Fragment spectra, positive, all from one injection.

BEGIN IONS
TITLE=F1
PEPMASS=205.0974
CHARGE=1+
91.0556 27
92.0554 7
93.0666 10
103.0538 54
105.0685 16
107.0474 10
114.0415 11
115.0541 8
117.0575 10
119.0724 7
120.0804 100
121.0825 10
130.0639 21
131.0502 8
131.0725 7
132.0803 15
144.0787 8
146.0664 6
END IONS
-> Composition C11H13N2O2+; not identified further. (p = 0.97). tR 1.4 min.
Annotated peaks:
103.0538 C8H7+
115.0541 C9H7+
117.0575 C8H7N+•
120.0804 C8H10N+
132.0803 C9H10N+

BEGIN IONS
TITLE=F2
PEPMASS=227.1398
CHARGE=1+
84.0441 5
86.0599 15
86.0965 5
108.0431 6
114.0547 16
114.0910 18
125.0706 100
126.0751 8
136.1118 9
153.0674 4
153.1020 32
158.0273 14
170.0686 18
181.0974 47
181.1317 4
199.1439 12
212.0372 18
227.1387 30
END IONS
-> Ion C11H19N2O3+, likely [M+H]+ of C11H18N2O3; structure open. (p = 0.96). tR 1.9 min.
Annotated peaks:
84.0441 C4H6NO+
86.0599 C4H8NO+
86.0965 C5H12N+
114.0547 C5H8NO2+
114.0910 C6H12NO+
125.0706 C6H9N2O+
136.1118 C9H14N+
153.1020 C8H13N2O+
170.0686 C7H10N2O3+•
181.0974 C9H13N2O2+
199.1439 C10H19N2O2+
227.1387 C11H19N2O3+ (precursor)

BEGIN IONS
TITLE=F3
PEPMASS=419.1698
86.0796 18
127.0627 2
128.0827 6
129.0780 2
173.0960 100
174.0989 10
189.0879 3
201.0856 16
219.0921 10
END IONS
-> Unassigned. tR 2.5 min.

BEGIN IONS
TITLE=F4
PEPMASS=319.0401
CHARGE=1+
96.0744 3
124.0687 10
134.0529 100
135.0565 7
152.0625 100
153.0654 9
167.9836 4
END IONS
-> Ion C8H11ClF3N4O4+; neutral C8H10ClF3N4O4, RDBE 4; structure open. tR 4.0 min.
Annotated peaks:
124.0687 C3H8F2N3+
134.0529 C4H6F2N3+
167.9836 C7H3ClNO2+

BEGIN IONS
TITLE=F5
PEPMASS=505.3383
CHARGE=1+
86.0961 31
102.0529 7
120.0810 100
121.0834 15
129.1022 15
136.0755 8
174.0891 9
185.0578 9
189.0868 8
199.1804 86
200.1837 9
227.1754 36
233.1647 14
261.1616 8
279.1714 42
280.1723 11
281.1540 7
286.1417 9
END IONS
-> Ion C27H45N4O5+, likely [M+H]+ of C27H44N4O5; structure open. Likely class: Polypeptides. (p = 0.92). tR 4.2 min.
Annotated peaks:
86.0961 C5H12N+
120.0810 C8H10N+
129.1022 C6H13N2O+
136.0755 C8H10NO+
189.0868 C7H13N2O4+
199.1804 C11H23N2O+
227.1754 C12H23N2O2+
233.1647 C14H21N2O+
279.1714 C15H23N2O3+

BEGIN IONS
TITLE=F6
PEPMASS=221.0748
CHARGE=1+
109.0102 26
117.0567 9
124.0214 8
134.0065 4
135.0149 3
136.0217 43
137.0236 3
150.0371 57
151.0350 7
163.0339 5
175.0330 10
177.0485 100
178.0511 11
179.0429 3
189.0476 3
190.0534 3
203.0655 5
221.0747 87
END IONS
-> Putatively 2-(4-Morpholinyl)benzothiazole (C11H12N2OS, [M+H]+): c1ccc2sc(N3CCOCC3)nc2c1. tR 4.2 min.
Annotated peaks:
109.0102 C6H5S+
124.0214 C6H6NS+
134.0065 C7H4NS+
136.0217 C7H6NS+
150.0371 C8H8NS+
175.0330 C9H7N2S+
177.0485 C9H9N2S+
189.0476 C10H9N2S+
221.0747 C11H13N2OS+ (precursor)

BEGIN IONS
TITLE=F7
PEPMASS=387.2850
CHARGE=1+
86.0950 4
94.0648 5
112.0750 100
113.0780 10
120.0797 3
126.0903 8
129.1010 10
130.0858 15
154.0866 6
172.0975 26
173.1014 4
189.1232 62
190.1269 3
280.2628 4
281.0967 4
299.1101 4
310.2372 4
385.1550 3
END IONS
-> C20H39N2O5+ fits the precursor and fragments; [M+H]+ of C20H38N2O5. Structure not assigned. tR 4.2 min.
Annotated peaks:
94.0648 C6H8N+
112.0750 C6H10NO+
126.0903 C7H12NO+
130.0858 C6H12NO2+
154.0866 C8H12NO2+
172.0975 C8H14NO3+
189.1232 C8H17N2O3+
280.2628 C18H34NO+

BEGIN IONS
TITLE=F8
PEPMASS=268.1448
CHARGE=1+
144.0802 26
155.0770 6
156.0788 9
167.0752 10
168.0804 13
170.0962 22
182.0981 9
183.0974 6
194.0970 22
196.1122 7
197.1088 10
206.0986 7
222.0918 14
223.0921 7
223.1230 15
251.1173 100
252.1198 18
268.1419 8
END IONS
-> Ion C16H18N3O+, likely [M+H]+ of C16H17N3O; structure open. (p = 0.96). tR 4.4 min.
Annotated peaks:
144.0802 C10H10N+
168.0804 C12H10N+
170.0962 C12H12N+
194.0970 C14H12N+
196.1122 C14H14N+
222.0918 C15H12NO+
223.1230 C15H15N2+
251.1173 C16H15N2O+
268.1419 C16H18N3O+ (precursor)
Structure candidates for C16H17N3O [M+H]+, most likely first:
NC(=O)C1=CN2CCc3c([nH]c4ccccc34)C2CC1 (in silico) (0.15)
not listed (0.85)

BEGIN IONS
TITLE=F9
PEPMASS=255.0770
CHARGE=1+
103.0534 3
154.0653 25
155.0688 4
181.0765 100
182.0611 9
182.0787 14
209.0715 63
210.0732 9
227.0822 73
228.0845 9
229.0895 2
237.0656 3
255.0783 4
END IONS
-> Ion C14H11N2O3+, likely [M+H]+ of C14H10N2O3; structure open. (p = 0.99). tR 4.6 min.
Annotated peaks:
154.0653 C11H8N+
181.0765 C12H9N2+
209.0715 C13H9N2O+
227.0822 C13H11N2O2+
255.0783 C14H11N2O3+ (precursor)
Structure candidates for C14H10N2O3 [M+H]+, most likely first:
9H-Pyrido(3,4-b)indole-3-carboxylic acid, 1-acetyl-, CC(=O)c1nc(C(=O)O)cc2c1[nH]c1ccccc12 (0.15)
O=C(O)c1cc2c([nH]c3ccccc32)c(C=CO)n1 (in silico) (0.10)
not listed (0.75)

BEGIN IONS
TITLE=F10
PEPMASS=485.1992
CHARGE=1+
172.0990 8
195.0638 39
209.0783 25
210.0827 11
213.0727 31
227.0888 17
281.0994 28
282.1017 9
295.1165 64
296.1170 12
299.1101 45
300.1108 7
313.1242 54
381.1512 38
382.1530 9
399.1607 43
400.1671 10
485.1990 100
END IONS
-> Ion C21H34NaO11+, likely [M+Na]+ of C21H34O11; structure open. Likely class: Carboxylic acids and derivatives. (p = 0.95). tR 4.9 min.
Annotated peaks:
195.0638 C10H11O4+
209.0783 C9H14NaO4+
213.0727 C8H14NaO5+
227.0888 C9H16NaO5+
281.0994 C12H18NaO6+
299.1101 C12H20NaO7+
313.1242 C13H22NaO7+
381.1512 C17H26NaO8+
399.1607 C17H28NaO9+
485.1990 C21H34NaO11+ (precursor)
Structure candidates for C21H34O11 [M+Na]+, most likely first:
COC(=O)CC(C)OC(=O)CC(C)OC(=O)CC(C)OC(=O)CC(C)OC(=O)CC(C)O (in silico) (0.20)
not listed (0.80)

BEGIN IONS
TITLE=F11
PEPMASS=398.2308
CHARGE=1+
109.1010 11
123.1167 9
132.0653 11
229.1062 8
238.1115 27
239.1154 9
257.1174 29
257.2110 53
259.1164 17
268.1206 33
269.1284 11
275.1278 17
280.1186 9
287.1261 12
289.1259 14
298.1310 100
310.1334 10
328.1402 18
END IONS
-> lysophosphatidylethanolamine; LPE 12:0; C17H36NO7P; [M+H]+. tR 5.2 min.
Annotated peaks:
109.1010 C8H13+
123.1167 C9H15+
132.0653 C5H10NO3+
257.2110 C15H29O3+
268.1206 C14H21O3P+•
269.1284 C14H22O3P+
287.1261 C10H24O7P+
298.1310 C15H23O4P+•

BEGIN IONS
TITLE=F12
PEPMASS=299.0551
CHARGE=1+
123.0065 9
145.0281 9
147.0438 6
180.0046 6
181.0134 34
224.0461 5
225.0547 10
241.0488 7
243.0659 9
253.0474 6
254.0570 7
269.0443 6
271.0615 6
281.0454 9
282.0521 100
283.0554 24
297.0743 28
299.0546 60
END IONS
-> Ion C16H11O6+, likely [M+H]+ of C16H10O6; structure open. (p = 0.99). tR 5.2 min.
Annotated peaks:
145.0281 C9H5O2+
147.0438 C9H7O2+
181.0134 C8H5O5+
225.0547 C14H9O3+
241.0488 C14H9O4+
243.0659 C14H11O4+
269.0443 C15H9O5+
271.0615 C15H11O5+
281.0454 C16H9O5+
282.0521 C16H10O5+•
299.0546 C16H11O6+ (precursor)
Structure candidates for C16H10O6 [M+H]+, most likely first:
Irisone B, O=c1c(-c2ccccc2O)coc2cc3c(c(O)c12)OCO3 (0.36)
not listed (0.64)

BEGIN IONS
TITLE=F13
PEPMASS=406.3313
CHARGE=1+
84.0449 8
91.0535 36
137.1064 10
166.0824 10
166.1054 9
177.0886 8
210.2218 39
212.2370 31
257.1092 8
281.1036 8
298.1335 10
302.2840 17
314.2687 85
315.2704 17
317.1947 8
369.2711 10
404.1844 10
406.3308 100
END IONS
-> Composition C25H44NO3+; not identified further. (p = 0.92). tR 5.3 min.
Annotated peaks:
84.0449 C4H6NO+
91.0535 C7H7+
210.2218 C14H28N+
212.2370 C14H30N+
302.2840 C21H36N+
314.2687 C18H36NO3+
406.3308 C25H44NO3+ (precursor)

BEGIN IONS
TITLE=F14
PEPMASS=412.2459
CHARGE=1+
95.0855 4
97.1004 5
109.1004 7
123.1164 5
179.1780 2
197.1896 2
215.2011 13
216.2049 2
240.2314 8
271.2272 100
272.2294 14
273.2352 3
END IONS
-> Lipid: LPE 13:0 (C18H38NO7P, [M+H]+). tR 5.5 min.
Annotated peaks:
95.0855 C7H11+
97.1004 C7H13+
109.1004 C8H13+
123.1164 C9H15+
215.2011 C13H27O2+
240.2314 C15H30NO+
271.2272 C16H31O3+

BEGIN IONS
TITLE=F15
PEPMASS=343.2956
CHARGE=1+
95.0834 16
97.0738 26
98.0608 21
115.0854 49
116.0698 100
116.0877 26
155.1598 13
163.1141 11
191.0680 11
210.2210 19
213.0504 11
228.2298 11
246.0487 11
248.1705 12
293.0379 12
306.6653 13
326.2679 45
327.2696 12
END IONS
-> Composition C19H39N2O3+; not identified further. (p = 1.00). tR 5.6 min.
Annotated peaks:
98.0608 C5H8NO+
115.0854 C5H11N2O+
116.0698 C5H10NO2+
210.2210 C14H28N+
326.2679 C19H36NO3+

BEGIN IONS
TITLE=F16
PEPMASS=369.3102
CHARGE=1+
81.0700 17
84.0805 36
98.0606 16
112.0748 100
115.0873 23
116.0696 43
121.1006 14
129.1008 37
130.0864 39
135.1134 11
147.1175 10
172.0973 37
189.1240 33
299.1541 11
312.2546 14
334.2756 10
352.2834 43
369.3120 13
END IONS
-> Tentative composition C21H41N2O3+. (p = 0.57). tR 5.9 min.
Annotated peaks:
81.0700 C6H9+
84.0805 C5H10N+
98.0606 C5H8NO+
112.0748 C6H10NO+
115.0873 C5H11N2O+
116.0696 C5H10NO2+
121.1006 C9H13+
130.0864 C6H12NO2+
135.1134 C5H15N2O2+
147.1175 C11H15+
172.0973 C8H14NO3+
189.1240 C8H17N2O3+
312.2546 C18H34NO3+
334.2756 C21H36NO2+
352.2834 C21H38NO3+
369.3120 C21H41N2O3+ (precursor)

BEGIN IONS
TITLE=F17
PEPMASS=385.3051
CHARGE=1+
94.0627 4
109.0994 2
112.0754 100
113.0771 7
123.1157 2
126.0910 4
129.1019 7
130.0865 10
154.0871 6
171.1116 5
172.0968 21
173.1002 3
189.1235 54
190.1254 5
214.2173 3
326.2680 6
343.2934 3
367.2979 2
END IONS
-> Tentative composition C21H41N2O4+. (p = 0.78). tR 5.9 min.
Annotated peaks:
112.0754 C6H10NO+
126.0910 C7H12NO+
129.1019 C6H13N2O+
130.0865 C6H12NO2+
171.1116 C8H15N2O2+
172.0968 C8H14NO3+
189.1235 C8H17N2O3+
326.2680 C19H36NO3+

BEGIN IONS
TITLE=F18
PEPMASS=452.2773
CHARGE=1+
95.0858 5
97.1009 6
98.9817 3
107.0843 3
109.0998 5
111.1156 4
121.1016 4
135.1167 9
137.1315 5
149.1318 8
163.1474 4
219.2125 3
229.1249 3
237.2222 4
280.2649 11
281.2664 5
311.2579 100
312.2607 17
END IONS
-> LPE 16:1, C21H42NO7P, [M+H]+; lysophosphatidylethanolamine by its class-specific fragments. tR 6.0 min.
Annotated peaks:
95.0858 C7H11+
97.1009 C7H13+
121.1016 C9H13+
135.1167 C10H15+
137.1315 C10H17+
149.1318 C11H17+
163.1474 C12H19+
311.2579 C19H35O3+

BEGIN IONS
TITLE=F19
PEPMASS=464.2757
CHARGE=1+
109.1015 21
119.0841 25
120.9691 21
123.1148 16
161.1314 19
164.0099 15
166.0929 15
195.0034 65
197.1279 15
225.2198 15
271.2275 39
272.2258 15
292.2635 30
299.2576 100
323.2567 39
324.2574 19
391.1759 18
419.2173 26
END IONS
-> LPE 17:2, C22H42NO7P, [M+H]+; lysophosphatidylethanolamine by its class-specific fragments. tR 6.0 min.
Annotated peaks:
109.1015 C8H13+
120.9691 C2H2O4P+
161.1314 C12H17+
164.0099 C4H7NO4P+
225.2198 C15H29O+
271.2275 C16H31O3+
292.2635 C19H34NO+
299.2576 C18H35O3+
323.2567 C20H35O3+
419.2173 C20H36O7P+

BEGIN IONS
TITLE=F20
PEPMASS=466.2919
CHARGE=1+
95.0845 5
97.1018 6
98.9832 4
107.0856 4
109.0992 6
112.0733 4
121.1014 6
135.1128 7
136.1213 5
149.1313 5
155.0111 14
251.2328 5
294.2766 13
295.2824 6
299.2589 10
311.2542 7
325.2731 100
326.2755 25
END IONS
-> [M+H]+ of LPE 17:1, C22H44NO7P (rule-based lipid annotation). tR 6.3 min.
Annotated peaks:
95.0845 C7H11+
97.1018 C7H13+
107.0856 C8H11+
121.1014 C9H13+
149.1313 C11H17+
155.0111 C3H8O5P+
299.2589 C18H35O3+
325.2731 C20H37O3+

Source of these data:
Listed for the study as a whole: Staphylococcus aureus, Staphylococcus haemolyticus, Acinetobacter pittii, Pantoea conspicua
Acquired on: maXis
Method: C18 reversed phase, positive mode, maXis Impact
Extract: 50% methanol
Material: bacterial isolate extract
Data set: Metabolome vs Metagenome Project
